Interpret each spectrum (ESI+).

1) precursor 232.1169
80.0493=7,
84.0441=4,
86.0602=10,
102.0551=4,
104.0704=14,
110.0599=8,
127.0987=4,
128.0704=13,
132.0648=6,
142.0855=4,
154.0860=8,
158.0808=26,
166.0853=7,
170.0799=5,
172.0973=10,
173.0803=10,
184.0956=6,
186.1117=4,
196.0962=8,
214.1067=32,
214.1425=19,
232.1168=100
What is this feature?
Composition C10H18NO5+; not identified further. Confidence 1.00. Observed at 28 s.
Peak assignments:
80.0493 = C5H6N+
84.0441 = C4H6NO+
86.0602 = C4H8NO+
102.0551 = C4H8NO2+
104.0704 = C4H10NO2+
110.0599 = C6H8NO+
128.0704 = C6H10NO2+
132.0648 = C5H10NO3+
142.0855 = C7H12NO2+ (loss of C3H6O3)
154.0860 = C8H12NO2+ (loss of C2H6O3)
158.0808 = C7H12NO3+ (loss of C3H6O2)
166.0853 = C9H12NO2+ (loss of CH6O3)
170.0799 = C8H12NO3+ (loss of C2H6O2)
172.0973 = C8H14NO3+ (loss of C2H4O2)
173.0803 = C8H13O4+ (loss of C2H5NO)
184.0956 = C9H14NO3+ (loss of CH4O2)
186.1117 = C9H16NO3+ (loss of CH2O2)
196.0962 = C10H14NO3+ (loss of 2 H2O)
214.1067 = C10H16NO4+ (loss of H2O)
232.1168 = C10H18NO5+ precursor

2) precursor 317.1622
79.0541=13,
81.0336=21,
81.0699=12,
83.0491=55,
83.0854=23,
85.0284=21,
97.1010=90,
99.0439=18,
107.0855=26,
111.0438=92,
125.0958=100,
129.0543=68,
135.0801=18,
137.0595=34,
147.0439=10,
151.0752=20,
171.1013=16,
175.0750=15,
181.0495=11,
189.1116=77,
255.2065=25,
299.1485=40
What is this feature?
Best formula C14H25N2O4P as [M+H]+; not identified further. Observed at 178 s.
Peak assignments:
79.0541 = C6H7+
81.0336 = C5H5O+
81.0699 = C6H9+
83.0491 = C5H7O+
83.0854 = C6H11+
97.1010 = C7H13+
107.0855 = C8H11+
125.0958 = C8H13O+
135.0801 = C9H11O+

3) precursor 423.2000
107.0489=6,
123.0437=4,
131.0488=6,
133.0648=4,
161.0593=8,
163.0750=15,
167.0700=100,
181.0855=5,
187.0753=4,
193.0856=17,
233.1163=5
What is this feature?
Composition C22H31O8+; not identified further. Confidence 1.00. Observed at 181 s.
Peak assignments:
107.0489 = C7H7O+
131.0488 = C9H7O+
161.0593 = C10H9O2+
163.0750 = C10H11O2+
167.0700 = C9H11O3+
181.0855 = C10H13O3+
193.0856 = C11H13O3+
233.1163 = C14H17O3+

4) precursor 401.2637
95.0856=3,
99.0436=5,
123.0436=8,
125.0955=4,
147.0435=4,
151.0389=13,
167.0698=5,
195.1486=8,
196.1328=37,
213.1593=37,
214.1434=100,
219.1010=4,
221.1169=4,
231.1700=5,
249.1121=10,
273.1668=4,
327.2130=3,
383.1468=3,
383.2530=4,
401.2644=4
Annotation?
Likely formula C20H36N2O6 ([M+H]+, ion C20H37N2O6+). Confidence 0.93. Observed at 209 s.
Ranked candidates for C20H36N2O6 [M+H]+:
9-[2-(8-carboxyoctanoylamino)ethylamino]-9-oxononanoic acid, O=C(O)CCCCCCCC(=O)NCCNC(=O)CCCCCCCC(=O)O (50%)
none of these (50%)
Peak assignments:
99.0436 = C5H7O2+
123.0436 = C7H7O2+
151.0389 = C8H7O3+
167.0698 = C9H11O3+
195.1486 = C11H19N2O+
196.1328 = C11H18NO2+
213.1593 = C11H21N2O2+
214.1434 = C11H20NO3+
231.1700 = C11H23N2O3+
383.2530 = C20H35N2O5+ (loss of H2O)
401.2644 = C20H37N2O6+ precursor

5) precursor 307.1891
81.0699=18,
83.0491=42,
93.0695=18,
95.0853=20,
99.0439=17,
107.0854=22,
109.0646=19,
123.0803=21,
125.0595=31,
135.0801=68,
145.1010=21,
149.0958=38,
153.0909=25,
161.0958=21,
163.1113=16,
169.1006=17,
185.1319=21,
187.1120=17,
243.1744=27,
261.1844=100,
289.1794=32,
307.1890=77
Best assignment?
Level 3: related to the [M+H-H2O]+ ion of 12,15-dihydroxy-7-methyl-8-oxabicyclo[11.3.0]hexadeca-2,10-dien-9-one, CC1CCCC=CC2CC(O)CC2C(O)C=CC(=O)O1, with +C2H4O (+44.0262 Da). That gives C18H27O4+. The scaffold is a hypothesis. Observed at 231 s.
Peak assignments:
81.0699 = C6H9+
83.0491 = C5H7O+
93.0695 = C7H9+
95.0853 = C7H11+
107.0854 = C8H11+
109.0646 = C7H9O+
123.0803 = C8H11O+
125.0595 = C7H9O2+
135.0801 = C9H11O+
145.1010 = C11H13+
149.0958 = C10H13O+
161.0958 = C11H13O+
163.1113 = C11H15O+
185.1319 = C14H17+
187.1120 = C13H15O+
243.1744 = C17H23O+ (loss of CH2O2 + H2O)
261.1844 = C17H25O2+ (loss of CH2O2)
289.1794 = C18H25O3+ (loss of H2O)
307.1890 = C18H27O4+ precursor

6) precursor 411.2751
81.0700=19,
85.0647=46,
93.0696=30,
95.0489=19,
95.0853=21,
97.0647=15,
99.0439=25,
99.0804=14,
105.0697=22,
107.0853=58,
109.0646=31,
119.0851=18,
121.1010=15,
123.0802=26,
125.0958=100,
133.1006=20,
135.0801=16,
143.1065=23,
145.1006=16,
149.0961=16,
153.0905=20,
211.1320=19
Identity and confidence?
Ion formula probably C23H39O6+. Another ion of the same compound would help confirm this. Confidence 0.76. Observed at 241 s.
Peak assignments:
81.0700 = C6H9+
85.0647 = C5H9O+
93.0696 = C7H9+
95.0489 = C6H7O+
95.0853 = C7H11+
97.0647 = C6H9O+
99.0439 = C5H7O2+
99.0804 = C6H11O+
105.0697 = C8H9+
107.0853 = C8H11+
109.0646 = C7H9O+
119.0851 = C9H11+
121.1010 = C9H13+
123.0802 = C8H11O+
125.0958 = C8H13O+
133.1006 = C10H13+
135.0801 = C9H11O+
143.1065 = C8H15O2+
145.1006 = C11H13+
149.0961 = C10H13O+
153.0905 = C9H13O2+
211.1320 = C12H19O3+

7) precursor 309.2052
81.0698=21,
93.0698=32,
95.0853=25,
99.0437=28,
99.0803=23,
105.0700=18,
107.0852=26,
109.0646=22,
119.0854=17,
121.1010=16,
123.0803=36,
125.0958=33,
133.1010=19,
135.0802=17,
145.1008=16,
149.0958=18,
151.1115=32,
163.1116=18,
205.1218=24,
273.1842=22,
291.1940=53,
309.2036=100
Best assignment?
Unassigned. Observed at 250 s.

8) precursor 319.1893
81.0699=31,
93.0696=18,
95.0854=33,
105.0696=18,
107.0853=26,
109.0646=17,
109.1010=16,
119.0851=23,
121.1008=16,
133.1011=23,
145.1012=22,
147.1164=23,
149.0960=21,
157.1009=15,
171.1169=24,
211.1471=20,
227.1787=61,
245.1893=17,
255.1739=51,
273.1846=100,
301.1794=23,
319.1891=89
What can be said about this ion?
Formula C19H26O4 ([M+H]+), rings plus double bonds: 7. No structure assigned. Observed at 272 s.
Peak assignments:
81.0699 = C6H9+
93.0696 = C7H9+
95.0854 = C7H11+
105.0696 = C8H9+
107.0853 = C8H11+
109.0646 = C7H9O+
109.1010 = C8H13+
119.0851 = C9H11+
121.1008 = C9H13+
133.1011 = C10H13+
145.1012 = C11H13+
147.1164 = C11H15+
149.0960 = C10H13O+
157.1009 = C12H13+
171.1169 = C13H15+
211.1471 = C16H19+
227.1787 = C17H23+ (loss of C2H4O4)
245.1893 = C17H25O+ (loss of C2H2O3)
255.1739 = C18H23O+ (loss of CH2O2 + H2O)
273.1846 = C18H25O2+ (loss of CH2O2)
301.1794 = C19H25O3+ (loss of H2O)
319.1891 = C19H27O4+ precursor

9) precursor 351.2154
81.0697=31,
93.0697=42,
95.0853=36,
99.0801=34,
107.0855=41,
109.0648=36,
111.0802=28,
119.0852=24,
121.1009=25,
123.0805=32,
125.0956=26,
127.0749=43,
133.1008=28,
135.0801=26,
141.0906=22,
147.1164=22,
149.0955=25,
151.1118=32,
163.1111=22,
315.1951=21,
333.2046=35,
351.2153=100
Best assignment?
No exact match. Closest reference: FA 18:2;O3 ([M+H-2H2O]+ 293.2111), shifted by +58.0055 (+C2H2O2). That gives C20H31O5+. Treat the relationship as a lead only. Observed at 288 s.
Peak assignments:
81.0697 = C6H9+
93.0697 = C7H9+
95.0853 = C7H11+
107.0855 = C8H11+
109.0648 = C7H9O+
119.0852 = C9H11+
121.1009 = C9H13+
123.0805 = C8H11O+
125.0956 = C8H13O+
127.0749 = C7H11O2+
133.1008 = C10H13+
135.0801 = C9H11O+
141.0906 = C8H13O2+
147.1164 = C11H15+
149.0955 = C10H13O+
151.1118 = C10H15O+
163.1111 = C11H15O+
315.1951 = C20H27O3+ (loss of 2 H2O)
333.2046 = C20H29O4+ (loss of H2O)
351.2153 = C20H31O5+ precursor

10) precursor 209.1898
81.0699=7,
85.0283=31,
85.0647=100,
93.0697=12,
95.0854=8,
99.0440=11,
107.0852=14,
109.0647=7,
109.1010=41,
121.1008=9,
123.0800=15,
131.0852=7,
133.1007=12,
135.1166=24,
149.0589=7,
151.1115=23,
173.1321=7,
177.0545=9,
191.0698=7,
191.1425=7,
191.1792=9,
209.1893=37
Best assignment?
Composition C14H25O+; not identified further. Another ion of the same compound would help confirm this. Confidence 0.94. Observed at 310 s.
Peak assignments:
81.0699 = C6H9+
85.0647 = C5H9O+
93.0697 = C7H9+
95.0854 = C7H11+
107.0852 = C8H11+
109.0647 = C7H9O+
109.1010 = C8H13+
121.1008 = C9H13+ (loss of C5H12O)
123.0800 = C8H11O+ (loss of C6H14)
135.1166 = C10H15+ (loss of C4H10O)
151.1115 = C10H15O+ (loss of C4H10)
191.1792 = C14H23+ (loss of H2O)
209.1893 = C14H25O+ precursor

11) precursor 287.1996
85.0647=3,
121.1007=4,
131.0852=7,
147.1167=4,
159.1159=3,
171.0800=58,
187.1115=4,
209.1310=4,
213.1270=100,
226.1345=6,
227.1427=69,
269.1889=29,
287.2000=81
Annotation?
Composition C19H27O2+; not identified further. Confidence 1.00. Observed at 322 s.
Peak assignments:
121.1007 = C9H13+
131.0852 = C10H11+
171.0800 = C12H11O+
187.1115 = C13H15O+
213.1270 = C15H17O+ (loss of C4H10O)
227.1427 = C16H19O+ (loss of C3H8O)
269.1889 = C19H25O+ (loss of H2O)
287.2000 = C19H27O2+ precursor

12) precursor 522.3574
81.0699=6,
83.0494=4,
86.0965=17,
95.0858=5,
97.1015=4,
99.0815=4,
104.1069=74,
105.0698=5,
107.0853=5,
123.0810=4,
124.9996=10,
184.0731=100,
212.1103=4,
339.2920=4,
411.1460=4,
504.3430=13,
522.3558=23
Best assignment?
Composition C26H53NO7P+; not identified further. Confidence 1.00. Observed at 356 s.
Peak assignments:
81.0699 = C6H9+
83.0494 = C5H7O+
86.0965 = C5H12N+
95.0858 = C7H11+
97.1015 = C7H13+
104.1069 = C5H14NO+
105.0698 = C8H9+
107.0853 = C8H11+
124.9996 = C2H6O4P+
184.0731 = C5H15NO4P+
504.3430 = C26H51NO6P+ (loss of H2O)
522.3558 = C26H53NO7P+ precursor

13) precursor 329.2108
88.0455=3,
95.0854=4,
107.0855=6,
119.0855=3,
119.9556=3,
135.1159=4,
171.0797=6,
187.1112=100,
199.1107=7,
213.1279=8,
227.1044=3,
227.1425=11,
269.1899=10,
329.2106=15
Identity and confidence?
Composition C21H29O3+; not identified further. Likely class: Prenol lipids. Confidence 1.00. Observed at 394 s.
Peak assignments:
107.0855 = C8H11+
171.0797 = C12H11O+
187.1112 = C13H15O+
199.1107 = C14H15O+
213.1279 = C15H17O+
227.1425 = C16H19O+
269.1899 = C19H25O+ (loss of C2H4O2)
329.2106 = C21H29O3+ precursor

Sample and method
Species named by the depositors: Homo sapiens
Mass spectrometer: Q Exactive
Study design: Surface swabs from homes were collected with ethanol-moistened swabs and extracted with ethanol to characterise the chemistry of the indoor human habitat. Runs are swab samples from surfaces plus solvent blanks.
Material: surface swab
Extract: ethanol
Setting: house
Dataset: Homechem LCMS data
Keywords: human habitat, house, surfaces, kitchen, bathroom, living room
